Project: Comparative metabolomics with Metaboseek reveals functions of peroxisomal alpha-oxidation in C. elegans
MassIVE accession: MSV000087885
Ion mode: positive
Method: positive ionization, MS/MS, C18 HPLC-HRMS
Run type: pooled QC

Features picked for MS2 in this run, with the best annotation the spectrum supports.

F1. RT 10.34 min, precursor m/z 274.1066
strong (>30%): 144.044 [C9H6NO+]
medium (5-30%): 83.049 [C5H7O+] 162.055 [C9H8NO2+]
weak (<5%): 118.065 [C8H8N+] 274.107 [C15H16NO4+ precursor]
Annotation: Ion formula C15H16NO4+; adduct and structure open. (p = 1.00)

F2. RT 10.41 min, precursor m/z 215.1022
strong (>30%): 68.050 [C4H6N+] 114.055 [C5H8NO2+] 130.049 [C5H8NO3+] 197.092 [C9H13N2O3+]
medium (5-30%): 73.944 74.060 [C3H8NO+] 84.044 [C4H6NO+] 94.071 102.055 [C4H8NO2+] 151.086 [C8H11N2O+] 169.097 [C8H13N2O2+] 179.095 179.107 179.121 179.137 179.145 179.167 215.102 [C9H15N2O4+ precursor]
Annotation: C9H15N2O4+; most likely C9H14N2O4 as [M+H]+. No structure assigned. (p = 0.88)

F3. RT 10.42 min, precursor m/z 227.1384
strong (>30%): 68.050 [C4H6N+] 86.097 [C5H12N+] 113.071 [C5H9N2O+] 181.133 [C10H17N2O+]
medium (5-30%): 69.070 [C5H9+] 70.065 [C4H8N+] 153.138 [C9H17N2+] 227.138 [C11H19N2O3+ precursor]
weak (<5%): 132.102 [C6H14NO2+]
Annotation: C11H19N2O3+; most likely C11H18N2O3 as [M+H]+. No structure assigned. (p = 0.97)

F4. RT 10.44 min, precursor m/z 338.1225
strong (>30%): 118.065 [C8H8N+] 218.081 [C12H12NO3+]
medium (5-30%): 73.029 [C3H5O2+] 75.044 [C3H7O2+] 130.065 [C9H8N+] 133.049 [C5H9O4+] 158.060 [C10H8NO+] 161.044 [C6H9O5+] 171.028 [C7H7O5+] 189.039 [C7H9O6+] 190.086 [C11H12NO2+]
weak (<5%): 200.070 [C12H10NO2+]
Annotation: C16H20NO7+; most likely C16H19NO7 as [M+H]+. No structure assigned. (p = 0.96)

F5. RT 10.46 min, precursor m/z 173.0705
strong (>30%): 130.065 [C9H8N+] 145.076 [C9H9N2+] 173.071 [C10H9N2O+ precursor]
medium (5-30%): 114.091 118.065 [C8H8N+] 131.060 [C8H7N2+] 146.060 [C9H8NO+] 156.044 [C10H6NO+]
weak (<5%): 117.868 123.974
Annotation: Ion formula C10H9N2O+; adduct and structure open. (p = 1.00)
